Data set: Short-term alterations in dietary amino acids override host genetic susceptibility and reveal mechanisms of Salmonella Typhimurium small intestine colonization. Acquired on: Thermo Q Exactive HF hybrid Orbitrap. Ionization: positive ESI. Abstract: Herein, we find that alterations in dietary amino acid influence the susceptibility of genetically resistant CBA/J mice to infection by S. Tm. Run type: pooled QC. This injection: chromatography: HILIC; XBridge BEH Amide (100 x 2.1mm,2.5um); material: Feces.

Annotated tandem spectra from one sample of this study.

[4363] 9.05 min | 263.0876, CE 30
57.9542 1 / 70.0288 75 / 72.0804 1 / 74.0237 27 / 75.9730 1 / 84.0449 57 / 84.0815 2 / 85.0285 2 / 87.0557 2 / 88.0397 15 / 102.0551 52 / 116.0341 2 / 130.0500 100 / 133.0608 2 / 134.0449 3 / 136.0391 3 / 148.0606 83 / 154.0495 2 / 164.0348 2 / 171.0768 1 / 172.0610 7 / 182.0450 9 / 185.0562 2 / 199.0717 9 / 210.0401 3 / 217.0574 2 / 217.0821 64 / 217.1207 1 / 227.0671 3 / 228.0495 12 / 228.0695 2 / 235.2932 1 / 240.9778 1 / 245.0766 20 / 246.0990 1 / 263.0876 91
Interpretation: Likely formula C9H14N2O7 ([M+H]+, ion C9H15N2O7+). (p = 1.00).
Possible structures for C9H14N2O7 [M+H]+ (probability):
- beta-Asp-Glu, NC(CC(=O)NC(CCC(=O)O)C(=O)O)C(=O)O (28%)
- Asp-Glu, NC(CC(=O)O)C(=O)NC(CCC(=O)O)C(=O)O (4%)
- something else (68%)
Fragment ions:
- 70.0288 = C3H4NO+ (C6H11NO6 lost)
- 74.0237 = C2H4NO2+ (C7H11NO5 lost)
- 84.0449 = C4H6NO+ (C5H9NO6 lost)
- 88.0397 = C3H6NO2+ (C6H9NO5 lost)
- 102.0551 = C4H8NO2+ (C5H7NO5 lost)
- 130.0500 = C5H8NO3+ (C4H7NO4 lost)
- 148.0606 = C5H10NO4+ (C4H5NO3 lost)
- 172.0610 = C7H10NO4+ (C2H5NO3 lost)
- 182.0450 = C8H8NO4+ (CH7NO3 lost)
- 199.0717 = C8H11N2O4+ (CH2O2 + H2O lost)
- 217.0821 = C8H13N2O5+ (CH2O2 lost)
- 228.0495 = C9H10NO6+ (H2O + NH3 lost)
- 245.0766 = C9H13N2O6+ (H2O lost)
- 263.0876 = C9H15N2O7+ precursor

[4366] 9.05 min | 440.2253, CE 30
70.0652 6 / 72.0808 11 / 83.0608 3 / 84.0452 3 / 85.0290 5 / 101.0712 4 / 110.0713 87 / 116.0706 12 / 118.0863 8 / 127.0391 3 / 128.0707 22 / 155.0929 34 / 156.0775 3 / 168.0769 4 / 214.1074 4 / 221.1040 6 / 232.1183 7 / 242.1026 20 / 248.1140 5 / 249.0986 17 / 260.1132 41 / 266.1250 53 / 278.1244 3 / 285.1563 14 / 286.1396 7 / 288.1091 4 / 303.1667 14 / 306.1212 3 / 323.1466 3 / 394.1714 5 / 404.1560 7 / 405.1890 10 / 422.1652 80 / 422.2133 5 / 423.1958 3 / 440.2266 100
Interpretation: Likely formula C18H29N7O6 ([M+H]+, ion C18H30N7O6+). (p = 1.00).
Possible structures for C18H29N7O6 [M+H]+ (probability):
- CC(C)C(NC(=O)CNC(=O)C(CCC(N)=O)NC(=O)C(N)Cc1cnc[nH]1)C(=O)O (in silico) (22%)
- something else (78%)
Fragment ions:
- 70.0652 = C4H8N+
- 72.0808 = C4H10N+
- 85.0290 = C4H5O2+
- 101.0712 = C4H9N2O+
- 110.0713 = C5H8N3+
- 116.0706 = C5H10NO2+
- 118.0863 = C5H12NO2+
- 128.0707 = C6H10NO2+
- 155.0929 = C6H11N4O+
- 168.0769 = C7H10N3O2+
- 214.1074 = C10H16NO4+
- 221.1040 = C10H13N4O2+
- 232.1183 = C10H18NO5+
- 242.1026 = C11H16NO5+ (C7H14N6O lost)
- 249.0986 = C11H13N4O3+ (C7H17N3O3 lost)
- 260.1132 = C11H18NO6+ (C7H12N6 lost)
- 266.1250 = C11H16N5O3+ (C7H14N2O3 lost)
- 285.1563 = C12H21N4O4+ (C6H9N3O2 lost)
- 286.1396 = C12H20N3O5+ (C6H10N4O lost)
- 303.1667 = C12H23N4O5+ (C6H7N3O lost)
- 394.1714 = C17H24N5O6+ (CH6N2 lost)
- 405.1890 = C18H25N6O5+ (H2O + NH3 lost)
- 440.2266 = C18H30N7O6+ precursor

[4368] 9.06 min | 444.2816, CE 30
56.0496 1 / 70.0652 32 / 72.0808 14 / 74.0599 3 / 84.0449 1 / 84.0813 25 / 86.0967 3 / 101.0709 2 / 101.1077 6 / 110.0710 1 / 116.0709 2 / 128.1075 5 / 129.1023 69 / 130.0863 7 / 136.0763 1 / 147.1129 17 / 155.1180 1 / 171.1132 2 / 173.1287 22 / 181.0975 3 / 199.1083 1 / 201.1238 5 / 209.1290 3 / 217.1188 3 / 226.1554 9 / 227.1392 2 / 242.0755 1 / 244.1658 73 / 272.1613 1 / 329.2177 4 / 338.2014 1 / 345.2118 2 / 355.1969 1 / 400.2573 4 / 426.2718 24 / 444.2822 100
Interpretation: Likely formula C20H37N5O6 ([M+H]+, ion C20H38N5O6+). (p = 0.99).
Fragment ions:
- 70.0652 = C4H8N+
- 72.0808 = C4H10N+
- 74.0599 = C3H8NO+
- 84.0813 = C5H10N+
- 86.0967 = C5H12N+
- 101.1077 = C5H13N2+
- 128.1075 = C7H14NO+
- 129.1023 = C6H13N2O+
- 130.0863 = C6H12NO2+
- 147.1129 = C6H15N2O2+
- 173.1287 = C8H17N2O2+
- 201.1238 = C9H17N2O3+
- 226.1554 = C11H20N3O2+
- 244.1658 = C11H22N3O3+
- 329.2177 = C15H29N4O4+ (C5H9NO2 lost)
- 426.2718 = C20H36N5O5+ (H2O lost)
- 444.2822 = C20H38N5O6+ precursor

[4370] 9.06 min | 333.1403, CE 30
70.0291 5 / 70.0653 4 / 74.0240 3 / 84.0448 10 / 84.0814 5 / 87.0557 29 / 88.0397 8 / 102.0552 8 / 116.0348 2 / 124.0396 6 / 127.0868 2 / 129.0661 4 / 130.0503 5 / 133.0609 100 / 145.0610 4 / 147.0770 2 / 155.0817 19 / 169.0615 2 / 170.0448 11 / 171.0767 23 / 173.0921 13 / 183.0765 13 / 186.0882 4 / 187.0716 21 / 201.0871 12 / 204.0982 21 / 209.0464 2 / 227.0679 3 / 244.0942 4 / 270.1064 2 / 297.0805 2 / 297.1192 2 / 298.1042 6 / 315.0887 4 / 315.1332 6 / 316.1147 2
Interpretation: Likely formula C12H20N4O7 ([M+H]+, ion C12H21N4O7+). (p = 1.00).
Possible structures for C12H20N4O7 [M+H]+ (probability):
- Glu-Ala-Asn, CC(NC(=O)C(N)CCC(=O)O)C(=O)NC(CC(N)=O)C(=O)O (48%)
- something else (52%)
Fragment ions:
- 70.0291 = C3H4NO+
- 70.0653 = C4H8N+
- 84.0448 = C4H6NO+
- 84.0814 = C5H10N+
- 87.0557 = C3H7N2O+
- 88.0397 = C3H6NO2+
- 102.0552 = C4H8NO2+
- 124.0396 = C6H6NO2+
- 130.0503 = C5H8NO3+
- 133.0609 = C4H9N2O3+
- 155.0817 = C7H11N2O2+ (C5H10N2O5 lost)
- 170.0448 = C7H8NO4+ (C5H13N3O3 lost)
- 171.0767 = C7H11N2O3+ (C5H10N2O4 lost)
- 173.0921 = C7H13N2O3+ (C5H8N2O4 lost)
- 183.0765 = C8H11N2O3+ (C4H10N2O4 lost)
- 187.0716 = C7H11N2O4+ (C5H10N2O3 lost)
- 201.0871 = C8H13N2O4+ (C4H8N2O3 lost)
- 204.0982 = C7H14N3O4+ (C5H7NO3 lost)
- 298.1042 = C12H16N3O6+ (H2O + NH3 lost)

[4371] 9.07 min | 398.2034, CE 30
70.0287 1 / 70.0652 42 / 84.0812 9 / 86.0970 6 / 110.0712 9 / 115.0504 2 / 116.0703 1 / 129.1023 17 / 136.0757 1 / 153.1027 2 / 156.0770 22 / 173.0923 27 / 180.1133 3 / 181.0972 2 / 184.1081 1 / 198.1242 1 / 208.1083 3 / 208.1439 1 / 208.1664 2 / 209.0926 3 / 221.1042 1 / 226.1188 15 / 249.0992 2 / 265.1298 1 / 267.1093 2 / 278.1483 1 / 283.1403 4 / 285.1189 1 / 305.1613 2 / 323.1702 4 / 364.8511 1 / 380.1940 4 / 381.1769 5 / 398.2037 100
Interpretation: Best ion formula, uncertain: C17H28N5O6+. (p = 0.52).
Fragment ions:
- 70.0652 = C4H8N+
- 84.0812 = C5H10N+
- 86.0970 = C5H12N+
- 110.0712 = C5H8N3+
- 129.1023 = C6H13N2O+
- 156.0770 = C6H10N3O2+
- 173.0923 = C7H13N2O3+
- 180.1133 = C9H14N3O+
- 181.0972 = C9H13N2O2+
- 208.1083 = C10H14N3O2+ (C7H14N2O4 lost)
- 209.0926 = C10H13N2O3+ (C7H15N3O3 lost)
- 226.1188 = C10H16N3O3+ (C7H12N2O3 lost)
- 249.0992 = C11H13N4O3+ (C6H15NO3 lost)
- 267.1093 = C11H15N4O4+ (C6H13NO2 lost)
- 283.1403 = C12H19N4O4+ (C5H9NO2 lost)
- 305.1613 = C15H21N4O3+ (C2H7NO3 lost)
- 380.1940 = C17H26N5O5+ (H2O lost)
- 381.1769 = C17H25N4O6+ (NH3 lost)
- 398.2037 = C17H28N5O6+ precursor

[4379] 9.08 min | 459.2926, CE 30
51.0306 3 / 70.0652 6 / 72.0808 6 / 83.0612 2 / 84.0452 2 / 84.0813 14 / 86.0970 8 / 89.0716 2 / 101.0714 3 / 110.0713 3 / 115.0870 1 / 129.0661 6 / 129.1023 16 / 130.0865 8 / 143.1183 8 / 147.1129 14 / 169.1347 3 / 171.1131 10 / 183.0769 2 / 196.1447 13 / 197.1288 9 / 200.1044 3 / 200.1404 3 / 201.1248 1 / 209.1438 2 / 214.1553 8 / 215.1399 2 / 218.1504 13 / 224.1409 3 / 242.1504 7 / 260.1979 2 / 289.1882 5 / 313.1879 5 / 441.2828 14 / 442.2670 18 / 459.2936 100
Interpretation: Likely formula C20H38N6O6 ([M+H]+, ion C20H39N6O6+). (p = 0.99).
Possible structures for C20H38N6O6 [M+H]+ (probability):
- CC(C)CC(NC(=O)C(N)CCC(N)=O)C(=O)NC(C)C(=O)NC(CCCCN)C(=O)O (in silico) (9%)
- CCC(C)C(NC(=O)C(N)CCC(N)=O)C(=O)NC(C)C(=O)NC(CCCCN)C(=O)O (in silico) (4%)
- something else (87%)
Fragment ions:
- 70.0652 = C4H8N+
- 72.0808 = C4H10N+
- 83.0612 = C4H7N2+
- 84.0452 = C4H6NO+
- 84.0813 = C5H10N+
- 86.0970 = C5H12N+
- 89.0716 = C3H9N2O+
- 101.0714 = C4H9N2O+
- 110.0713 = C5H8N3+
- 115.0870 = C5H11N2O+
- 129.0661 = C5H9N2O2+
- 129.1023 = C6H13N2O+
- 130.0865 = C6H12NO2+
- 143.1183 = C7H15N2O+
- 147.1129 = C6H15N2O2+
- 171.1131 = C8H15N2O2+
- 183.0769 = C8H11N2O3+
- 196.1447 = C10H18N3O+
- 197.1288 = C10H17N2O2+
- 200.1404 = C9H18N3O2+
- 214.1553 = C10H20N3O2+
- 215.1399 = C10H19N2O3+
- 218.1504 = C9H20N3O3+
- 224.1409 = C13H20O3+•
- 242.1504 = C11H20N3O3+
- 260.1979 = C12H26N3O3+ (C8H13N3O3 lost)
- 313.1879 = C14H25N4O4+ (C6H14N2O2 lost)
- 441.2828 = C20H37N6O5+ (H2O lost)
- 442.2670 = C20H36N5O6+ (NH3 lost)
- 459.2936 = C20H39N6O6+ precursor

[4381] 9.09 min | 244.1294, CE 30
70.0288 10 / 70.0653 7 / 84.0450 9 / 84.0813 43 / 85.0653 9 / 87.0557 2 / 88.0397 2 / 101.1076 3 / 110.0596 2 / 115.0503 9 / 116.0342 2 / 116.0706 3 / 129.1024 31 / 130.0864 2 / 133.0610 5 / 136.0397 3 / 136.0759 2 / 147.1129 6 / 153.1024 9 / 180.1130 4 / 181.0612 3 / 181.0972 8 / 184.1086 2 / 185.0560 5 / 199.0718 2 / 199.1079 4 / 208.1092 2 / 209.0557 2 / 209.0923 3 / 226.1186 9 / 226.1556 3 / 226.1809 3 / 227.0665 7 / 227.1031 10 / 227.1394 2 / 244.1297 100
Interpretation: Composition C10H18N3O4+; not identified further. (p = 0.97).
Fragment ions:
- 70.0288 = C3H4NO+ (C7H14N2O3 lost)
- 70.0653 = C4H8N+ (C6H10N2O4 lost)
- 84.0450 = C4H6NO+ (C6H12N2O3 lost)
- 84.0813 = C5H10N+ (C5H8N2O4 lost)
- 85.0653 = C5H9O+ (C5H9N3O3 lost)
- 87.0557 = C3H7N2O+ (C7H11NO3 lost)
- 88.0397 = C3H6NO2+ (C7H12N2O2 lost)
- 101.1076 = C5H13N2+ (C5H5NO4 lost)
- 110.0596 = C6H8NO+ (C4H10N2O3 lost)
- 115.0503 = C4H7N2O2+ (C6H11NO2 lost)
- 116.0342 = C4H6NO3+ (C6H12N2O lost)
- 116.0706 = C5H10NO2+ (C5H8N2O2 lost)
- 129.1024 = C6H13N2O+ (C4H5NO3 lost)
- 130.0864 = C6H12NO2+ (C4H6N2O2 lost)
- 133.0610 = C4H9N2O3+ (C6H9NO lost)
- 136.0397 = C7H6NO2+ (C3H12N2O2 lost)
- 136.0759 = C8H10NO+ (C2H8N2O3 lost)
- 147.1129 = C6H15N2O2+ (C4H3NO2 lost)
- 153.1024 = C8H13N2O+ (C2H5NO3 lost)
- 180.1130 = C9H14N3O+ (CH2O2 + H2O lost)
- 181.0612 = C8H9N2O3+ (C2H9NO lost)
- 181.0972 = C9H13N2O2+ (CH5NO2 lost)
- 184.1086 = C8H14N3O2+ (C2H4O2 lost)
- 185.0560 = C7H9N2O4+ (C3H9N lost)
- 199.0718 = C8H11N2O4+ (C2H7N lost)
- 199.1079 = C9H15N2O3+ (CH3NO lost)
- 208.1092 = C10H14N3O2+ (2 H2O lost)
- 209.0923 = C10H13N2O3+ (H2O + NH3 lost)
- 226.1186 = C10H16N3O3+ (H2O lost)
- 227.1031 = C10H15N2O4+ (NH3 lost)
- 244.1297 = C10H18N3O4+ precursor

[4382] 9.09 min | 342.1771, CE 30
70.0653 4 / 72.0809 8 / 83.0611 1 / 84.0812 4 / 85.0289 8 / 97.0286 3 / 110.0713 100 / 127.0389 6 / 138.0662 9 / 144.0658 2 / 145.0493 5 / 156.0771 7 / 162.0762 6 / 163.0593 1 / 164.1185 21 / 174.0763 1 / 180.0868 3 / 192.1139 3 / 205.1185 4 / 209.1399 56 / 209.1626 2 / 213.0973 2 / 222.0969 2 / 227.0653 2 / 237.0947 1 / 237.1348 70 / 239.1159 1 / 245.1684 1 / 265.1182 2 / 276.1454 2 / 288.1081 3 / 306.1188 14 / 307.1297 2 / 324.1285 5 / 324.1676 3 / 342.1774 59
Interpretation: Likely formula C14H23N5O5 ([M+H]+, ion C14H24N5O5+). Class: Polypeptides. (p = 0.94).
Possible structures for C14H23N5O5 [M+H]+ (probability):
- CC(C)C(NC(=O)C(N)Cc1cnc[nH]1)C(=O)NC(CO)C(=O)O (48%)
- something else (52%)
Fragment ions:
- 70.0653 = C4H8N+
- 72.0809 = C4H10N+
- 85.0289 = C4H5O2+
- 110.0713 = C5H8N3+
- 127.0389 = C6H7O3+
- 138.0662 = C6H8N3O+
- 145.0493 = C6H9O4+ (C8H15N5O lost)
- 156.0771 = C6H10N3O2+ (C8H14N2O3 lost)
- 162.0762 = C6H12NO4+ (C8H12N4O lost)
- 164.1185 = C9H14N3+ (C5H10N2O5 lost)
- 209.1399 = C10H17N4O+ (C4H7NO4 lost)
- 237.1348 = C11H17N4O2+ (C3H7NO3 lost)
- 342.1774 = C14H24N5O5+ precursor

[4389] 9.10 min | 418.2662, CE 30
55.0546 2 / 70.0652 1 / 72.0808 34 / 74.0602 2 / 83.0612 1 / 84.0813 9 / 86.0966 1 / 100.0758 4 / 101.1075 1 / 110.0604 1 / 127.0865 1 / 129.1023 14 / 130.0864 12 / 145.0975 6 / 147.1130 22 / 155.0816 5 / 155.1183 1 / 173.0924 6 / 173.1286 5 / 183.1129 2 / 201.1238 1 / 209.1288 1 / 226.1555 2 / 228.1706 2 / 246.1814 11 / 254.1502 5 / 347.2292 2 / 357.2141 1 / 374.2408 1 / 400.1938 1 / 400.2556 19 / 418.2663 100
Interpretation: Likely formula C18H35N5O6 ([M+H]+, ion C18H36N5O6+). Class: Polypeptides. (p = 0.99).
Possible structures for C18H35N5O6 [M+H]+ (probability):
- CC(N)C(=O)NC(C(=O)NC(C(=O)NC(CCCCN)C(=O)O)C(C)C)C(C)O (in silico) (19%)
- something else (81%)
Fragment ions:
- 55.0546 = C4H7+
- 72.0808 = C4H10N+
- 74.0602 = C3H8NO+
- 84.0813 = C5H10N+
- 100.0758 = C5H10NO+
- 110.0604 = C6H8NO+
- 127.0865 = C6H11N2O+
- 129.1023 = C6H13N2O+
- 130.0864 = C6H12NO2+
- 145.0975 = C6H13N2O2+
- 147.1130 = C6H15N2O2+
- 155.0816 = C7H11N2O2+
- 173.0924 = C7H13N2O3+
- 173.1286 = C8H17N2O2+
- 183.1129 = C9H15N2O2+
- 226.1555 = C11H20N3O2+ (C7H16N2O4 lost)
- 228.1706 = C11H22N3O2+ (C7H14N2O4 lost)
- 246.1814 = C11H24N3O3+ (C7H12N2O3 lost)
- 254.1502 = C12H20N3O3+ (C6H16N2O3 lost)
- 347.2292 = C15H31N4O5+ (C3H5NO lost)
- 400.2556 = C18H34N5O5+ (H2O lost)
- 418.2663 = C18H36N5O6+ precursor

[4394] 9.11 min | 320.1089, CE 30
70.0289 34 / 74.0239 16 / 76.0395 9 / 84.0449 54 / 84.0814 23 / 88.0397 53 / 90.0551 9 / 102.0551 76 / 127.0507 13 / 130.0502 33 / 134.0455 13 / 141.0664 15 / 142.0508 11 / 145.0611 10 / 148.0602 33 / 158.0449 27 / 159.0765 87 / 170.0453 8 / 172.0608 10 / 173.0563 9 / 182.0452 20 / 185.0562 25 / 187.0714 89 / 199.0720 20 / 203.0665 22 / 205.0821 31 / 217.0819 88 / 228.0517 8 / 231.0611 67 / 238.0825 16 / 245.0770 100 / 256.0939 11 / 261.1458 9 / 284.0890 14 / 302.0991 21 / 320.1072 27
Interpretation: Likely formula C11H17N3O8 ([M+H]+, ion C11H18N3O8+). (p = 1.00).
Fragment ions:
- 70.0289 = C3H4NO+
- 74.0239 = C2H4NO2+
- 76.0395 = C2H6NO2+
- 84.0449 = C4H6NO+
- 84.0814 = C5H10N+
- 88.0397 = C3H6NO2+
- 90.0551 = C3H8NO2+
- 102.0551 = C4H8NO2+
- 127.0507 = C5H7N2O2+ (C6H11NO6 lost)
- 130.0502 = C5H8NO3+ (C6H10N2O5 lost)
- 134.0455 = C4H8NO4+ (C7H10N2O4 lost)
- 141.0664 = C6H9N2O2+ (C5H9NO6 lost)
- 142.0508 = C6H8NO3+ (C5H10N2O5 lost)
- 145.0611 = C5H9N2O3+ (C6H9NO5 lost)
- 148.0602 = C5H10NO4+ (C6H8N2O4 lost)
- 158.0449 = C6H8NO4+ (C5H10N2O4 lost)
- 159.0765 = C6H11N2O3+ (C5H7NO5 lost)
- 170.0453 = C7H8NO4+ (C4H10N2O4 lost)
- 172.0608 = C7H10NO4+ (C4H8N2O4 lost)
- 173.0563 = C6H9N2O4+ (C5H9NO4 lost)
- 182.0452 = C8H8NO4+ (C3H10N2O4 lost)
- 185.0562 = C7H9N2O4+ (C4H9NO4 lost)
- 187.0714 = C7H11N2O4+ (C4H7NO4 lost)
- 199.0720 = C8H11N2O4+ (C3H7NO4 lost)
- 203.0665 = C7H11N2O5+ (C4H7NO3 lost)
- 205.0821 = C7H13N2O5+ (C4H5NO3 lost)
- 217.0819 = C8H13N2O5+ (C3H5NO3 lost)
- 231.0611 = C8H11N2O6+ (C3H7NO2 lost)
- 238.0825 = C10H12N3O4+ (CH6O4 lost)
- 245.0770 = C9H13N2O6+ (C2H5NO2 lost)
- 256.0939 = C10H14N3O5+ (CH2O2 + H2O lost)
- 284.0890 = C11H14N3O6+ (2 H2O lost)
- 302.0991 = C11H16N3O7+ (H2O lost)
- 320.1072 = C11H18N3O8+ precursor

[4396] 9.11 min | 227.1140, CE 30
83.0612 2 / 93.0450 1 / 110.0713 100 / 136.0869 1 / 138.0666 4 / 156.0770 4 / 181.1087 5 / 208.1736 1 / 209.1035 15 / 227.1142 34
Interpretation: Likely formula C9H14N4O3 ([M+H]+, ion C9H15N4O3+). Class: Carboxylic acids and derivatives. (p = 0.97).
Possible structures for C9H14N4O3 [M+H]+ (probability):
- Alanylhistidine, CC(N)C(=O)NC(Cc1cnc[nH]1)C(=O)O (26%)
- CC(NC(=O)C(N)Cc1cnc[nH]1)C(=O)O (4%)
- Carnosine, NCCC(=O)NC(Cc1cnc[nH]1)C(=O)O (3%)
- something else (67%)
Fragment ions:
- 110.0713 = C5H8N3+ (C4H7NO3 lost)
- 156.0770 = C6H10N3O2+ (C3H5NO lost)
- 181.1087 = C8H13N4O+ (CH2O2 lost)
- 209.1035 = C9H13N4O2+ (H2O lost)
- 227.1142 = C9H15N4O3+ precursor

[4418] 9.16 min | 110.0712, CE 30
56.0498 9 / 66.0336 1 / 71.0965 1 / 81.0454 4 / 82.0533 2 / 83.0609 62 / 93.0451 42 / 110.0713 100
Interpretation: Composition C5H8N3+; not identified further. Possibly formed in the source. (p = 1.00).
Fragment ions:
- 56.0498 = C3H6N+ (C2H2N2 lost)
- 81.0454 = C4H5N2+ (CH3N lost)
- 83.0609 = C4H7N2+ (HCN lost)
- 93.0451 = C5H5N2+ (NH3 lost)
- 110.0713 = C5H8N3+ precursor

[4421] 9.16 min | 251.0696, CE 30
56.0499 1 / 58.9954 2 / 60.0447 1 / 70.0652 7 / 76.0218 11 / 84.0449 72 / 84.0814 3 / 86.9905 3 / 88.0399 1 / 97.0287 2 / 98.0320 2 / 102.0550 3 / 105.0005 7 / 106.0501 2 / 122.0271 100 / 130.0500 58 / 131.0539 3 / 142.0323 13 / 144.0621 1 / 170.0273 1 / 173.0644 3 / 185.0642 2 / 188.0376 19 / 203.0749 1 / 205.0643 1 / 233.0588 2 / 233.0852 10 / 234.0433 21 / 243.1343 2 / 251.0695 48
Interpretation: [M+H]+, C8H14N2O5S, NC(CCC(=O)NC(CS)C(=O)O)C(=O)O, gamma-Glutamylcysteine [level 2].
Fragment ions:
- 76.0218 = C2H6NS+ (C6H9NO5 lost)
- 84.0449 = C4H6NO+ (C4H9NO4S lost)
- 86.9905 = C3H3OS+ (C5H12N2O4 lost)
- 102.0550 = C4H8NO2+ from *CCC(N)C(=O)O
- 105.0005 = C3H5O2S+ (C5H10N2O3 lost)
- 122.0271 = C3H8NO2S+ (C5H7NO3 lost)
- 130.0500 = C5H8NO3+ from *C(=O)CCC(N)C(=O)O
- 142.0323 = C6H8NOS+ (C2H7NO4 lost)
- 188.0376 = C7H10NO3S+ (CH5NO2 lost)
- 234.0433 = C8H12NO5S+ (NH3 lost)
- 251.0695 = C8H15N2O5S+ precursor

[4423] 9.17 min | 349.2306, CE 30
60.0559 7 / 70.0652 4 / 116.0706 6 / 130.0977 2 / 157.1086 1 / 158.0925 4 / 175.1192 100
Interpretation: Composition C12H29N8O4+; not identified further. (p = 0.99).
Fragment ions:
- 70.0652 = C4H8N+
- 116.0706 = C5H10NO2+
- 175.1192 = C6H15N4O2+ (C6H14N4O2 lost)

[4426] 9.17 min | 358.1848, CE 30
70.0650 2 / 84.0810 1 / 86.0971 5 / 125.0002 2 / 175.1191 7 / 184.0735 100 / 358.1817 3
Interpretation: No confident match or formula.

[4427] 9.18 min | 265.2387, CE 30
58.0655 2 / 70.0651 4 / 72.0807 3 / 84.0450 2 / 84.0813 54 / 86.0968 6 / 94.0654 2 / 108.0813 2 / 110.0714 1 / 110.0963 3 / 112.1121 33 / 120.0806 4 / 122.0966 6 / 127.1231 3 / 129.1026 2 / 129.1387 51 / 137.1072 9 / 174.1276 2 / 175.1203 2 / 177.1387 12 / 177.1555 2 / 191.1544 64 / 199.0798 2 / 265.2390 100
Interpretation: Likely formula C15H28N4 ([M+H]+, ion C15H29N4+). (p = 0.73).
Possible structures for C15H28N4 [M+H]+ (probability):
- NCCCNCCCCNCCCc1cccnc1 (in silico) (17%)
- something else (83%)
Fragment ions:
- 70.0651 = C4H8N+ (C11H21N3 lost)
- 72.0807 = C4H10N+ (C11H19N3 lost)
- 84.0813 = C5H10N+ (C10H19N3 lost)
- 86.0968 = C5H12N+ (C10H17N3 lost)
- 110.0963 = C7H12N+ (C8H17N3 lost)
- 112.1121 = C7H14N+ (C8H15N3 lost)
- 120.0806 = C8H10N+ (C7H19N3 lost)
- 122.0966 = C8H12N+ (C7H17N3 lost)
- 127.1231 = C7H15N2+ (C8H14N2 lost)
- 129.1387 = C7H17N2+ (C8H12N2 lost)
- 137.1072 = C8H13N2+ (C7H16N2 lost)
- 177.1387 = C11H17N2+ (C4H12N2 lost)
- 191.1544 = C12H19N2+ (C3H10N2 lost)
- 265.2390 = C15H29N4+ precursor

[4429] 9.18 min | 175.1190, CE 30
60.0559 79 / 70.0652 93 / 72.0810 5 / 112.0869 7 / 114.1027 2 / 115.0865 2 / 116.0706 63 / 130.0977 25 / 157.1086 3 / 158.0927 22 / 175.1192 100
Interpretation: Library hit: Arginine; C6H14N4O2; [M+H]+; N=C(N)NCCCC(N)C(=O)O.
Fragment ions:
- 70.0652 = C4H8N+ (C2H7N3O2 lost)
- 72.0810 = C4H10N+ (C2H5N3O2 lost)
- 112.0869 = C5H10N3+ (CH5NO2 lost)
- 114.1027 = C5H12N3+ (CH3NO2 lost)
- 115.0865 = C5H11N2O+ (CH4N2O lost)
- 116.0706 = C5H10NO2+ from *CCCC(N)C(=O)O
- 130.0977 = C5H12N3O+ (CH3NO lost)
- 157.1086 = C6H13N4O+ (H2O lost)
- 158.0927 = C6H12N3O2+ (NH3 lost)
- 175.1192 = C6H15N4O2+ precursor

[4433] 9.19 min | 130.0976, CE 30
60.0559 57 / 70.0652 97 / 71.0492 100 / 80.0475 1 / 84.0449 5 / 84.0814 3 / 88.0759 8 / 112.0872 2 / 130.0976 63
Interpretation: Composition C5H12N3O+; not identified further. Possibly formed in the source. (p = 1.00).
Fragment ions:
- 70.0652 = C4H8N+ (CH4N2O lost)
- 71.0492 = C4H7O+ (CH5N3 lost)
- 84.0449 = C4H6NO+ (CH6N2 lost)
- 88.0759 = C4H10NO+ (CH2N2 lost)
- 130.0976 = C5H12N3O+ precursor
